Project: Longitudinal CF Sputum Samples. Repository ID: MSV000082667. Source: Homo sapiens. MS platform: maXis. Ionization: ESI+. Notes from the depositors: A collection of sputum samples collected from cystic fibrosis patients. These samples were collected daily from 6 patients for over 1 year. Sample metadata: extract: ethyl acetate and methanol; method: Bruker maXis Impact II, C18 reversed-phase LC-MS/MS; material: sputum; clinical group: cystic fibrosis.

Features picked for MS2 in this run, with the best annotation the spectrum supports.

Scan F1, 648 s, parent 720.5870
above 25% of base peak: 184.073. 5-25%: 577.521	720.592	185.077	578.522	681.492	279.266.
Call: [M+H]+ of PC O-32:0, C40H82NO7P (rule-based lipid annotation).
Peak formulas, by exact mass: m/z 720.592 precursor | m/z 577.521 C37H69O4+

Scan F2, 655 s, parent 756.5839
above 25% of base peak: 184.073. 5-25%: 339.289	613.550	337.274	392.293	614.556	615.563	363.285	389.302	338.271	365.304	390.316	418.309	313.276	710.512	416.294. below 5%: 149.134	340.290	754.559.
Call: Precursor ion composition C43H83NO7P+; no structure assigned.
Peak formulas, by exact mass: m/z 418.309 C22H45NO4P+ | m/z 416.294 C22H43NO4P+ | m/z 390.316 C28H40N+ | m/z 365.304 C23H41O3+ | m/z 339.289 C21H39O3+ | m/z 337.274 C21H37O3+

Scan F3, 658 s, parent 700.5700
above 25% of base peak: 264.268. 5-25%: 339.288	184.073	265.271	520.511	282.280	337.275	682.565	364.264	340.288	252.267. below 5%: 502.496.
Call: Lipid: HexCer 18:1;O2/16:0 (C40H77NO8, [M+H]+).
Peak formulas, by exact mass: m/z 682.565 C40H76NO7+ (H2O lost) | m/z 520.511 C34H66NO2+ | m/z 502.496 C34H64NO+ | m/z 364.264 C25H34NO+ | m/z 339.288 C21H39O3+ | m/z 337.275 C21H37O3+ | m/z 282.280 C18H36NO+ | m/z 264.268 C18H34N+

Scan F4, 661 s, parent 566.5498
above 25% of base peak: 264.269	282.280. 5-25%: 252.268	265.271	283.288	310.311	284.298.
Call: Head-group and chain ions give ceramide: Cer 18:1;O2/18:0, C36H71NO3, [M+H]+.
Peak formulas, by exact mass: m/z 310.311 C20H40NO+ | m/z 282.280 C18H36NO+ | m/z 264.269 C18H34N+ | m/z 252.268 C17H34N+

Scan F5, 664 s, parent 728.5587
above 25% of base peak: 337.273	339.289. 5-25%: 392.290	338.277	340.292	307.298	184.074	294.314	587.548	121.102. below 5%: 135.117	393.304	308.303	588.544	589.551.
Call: Ion formula C41H79NO7P+; adduct and structure open. Likely class: Glycerophospholipids.
Peak formulas, by exact mass: m/z 339.289 C21H39O3+ | m/z 337.273 C21H37O3+ | m/z 294.314 C20H40N+ | m/z 135.117 C10H15+ | m/z 121.102 C9H13+

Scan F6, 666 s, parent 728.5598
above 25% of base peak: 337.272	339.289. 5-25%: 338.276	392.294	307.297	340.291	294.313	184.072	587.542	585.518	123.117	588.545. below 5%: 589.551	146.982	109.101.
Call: Ion formula C41H79NO7P+; adduct and structure open. Likely class: Glycerophospholipids.
Peak formulas, by exact mass: m/z 588.545 C35H75NO3P+ | m/z 587.542 C39H71O3+ | m/z 339.289 C21H39O3+ | m/z 337.272 C21H37O3+ | m/z 123.117 C9H15+ | m/z 109.101 C8H13+

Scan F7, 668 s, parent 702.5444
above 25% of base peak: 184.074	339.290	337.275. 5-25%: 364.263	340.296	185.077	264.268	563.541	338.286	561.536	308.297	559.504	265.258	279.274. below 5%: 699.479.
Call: Ion formula C39H77NO7P+; adduct and structure open. Likely class: Glycerophospholipids.
Peak formulas, by exact mass: m/z 563.541 C37H71O3+ | m/z 561.536 C34H74O3P+ | m/z 364.263 C25H34NO+ | m/z 339.290 C21H39O3+ | m/z 337.275 C21H37O3+ | m/z 264.268 C18H34N+

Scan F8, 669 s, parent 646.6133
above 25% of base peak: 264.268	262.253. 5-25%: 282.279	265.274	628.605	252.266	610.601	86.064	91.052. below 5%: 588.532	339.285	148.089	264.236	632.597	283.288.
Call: [M+H]+ of Cer 42:3;O2, C42H79NO3 (rule-based lipid annotation).
Peak formulas, by exact mass: m/z 632.597 C41H78NO3+ (CH2 lost) | m/z 628.605 C42H78NO2+ (H2O lost) | m/z 282.279 C18H36NO+ | m/z 264.268 C18H34N+ | m/z 262.253 C18H32N+

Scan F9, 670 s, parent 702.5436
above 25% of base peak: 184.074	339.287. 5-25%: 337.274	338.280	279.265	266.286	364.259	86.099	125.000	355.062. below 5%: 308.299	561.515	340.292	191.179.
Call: Ion formula C39H77NO7P+; adduct and structure open. Likely class: Glycerophospholipids.
Peak formulas, by exact mass: m/z 337.274 C21H37O3+ | m/z 191.179 C14H23+ | m/z 125.000 C2H6O4P+

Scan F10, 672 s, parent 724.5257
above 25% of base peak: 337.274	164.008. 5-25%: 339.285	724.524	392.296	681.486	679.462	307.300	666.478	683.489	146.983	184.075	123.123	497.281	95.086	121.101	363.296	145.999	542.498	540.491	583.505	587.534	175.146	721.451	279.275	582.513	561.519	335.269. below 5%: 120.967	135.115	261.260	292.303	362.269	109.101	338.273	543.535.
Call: Ion formula C41H75NO7P+; adduct and structure open. Likely class: Glycerophospholipids.
Peak formulas, by exact mass: m/z 724.524 precursor | m/z 683.489 C38H70NO7P+• | m/z 681.486 C39H70O7P+ (C2H5N lost) | m/z 543.535 C34H71O4+ | m/z 392.296 C27H38NO+ | m/z 362.269 C22H36NO3+ | m/z 337.274 C21H37O3+ | m/z 307.300 C21H39O+ | m/z 121.101 C9H13+ | m/z 109.101 C8H13+ | m/z 95.086 C7H11+

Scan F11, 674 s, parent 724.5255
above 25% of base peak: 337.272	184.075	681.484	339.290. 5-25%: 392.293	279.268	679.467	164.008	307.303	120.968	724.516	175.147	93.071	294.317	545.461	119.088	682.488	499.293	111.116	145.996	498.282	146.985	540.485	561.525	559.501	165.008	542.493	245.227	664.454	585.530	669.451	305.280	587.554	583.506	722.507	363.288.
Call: Ion formula C41H75NO7P+; adduct and structure open. Likely class: Glycerophospholipids.
Peak formulas, by exact mass: m/z 681.484 C39H70O7P+ (C2H5N lost) | m/z 679.467 C39H68O7P+ (C2H7N lost) | m/z 583.506 C39H67O3+ | m/z 561.525 C37H69O3+ | m/z 542.493 C36H64NO2+ | m/z 363.288 C23H39O3+ | m/z 339.290 C21H39O3+ | m/z 337.272 C21H37O3+ | m/z 294.317 C20H40N+ | m/z 279.268 C19H35O+ | m/z 245.227 C18H29+ | m/z 175.147 C13H19+ | m/z 146.985 C4H4O4P+ | m/z 120.968 C2H2O4P+ | m/z 111.116 C8H15+ | m/z 93.071 C7H9+

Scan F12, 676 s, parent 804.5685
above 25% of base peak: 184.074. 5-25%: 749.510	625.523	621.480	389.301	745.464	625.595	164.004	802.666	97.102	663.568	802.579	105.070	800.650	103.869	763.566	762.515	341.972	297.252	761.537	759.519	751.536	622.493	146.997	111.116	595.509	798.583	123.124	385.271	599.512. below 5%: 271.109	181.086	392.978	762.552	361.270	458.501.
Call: No annotation.
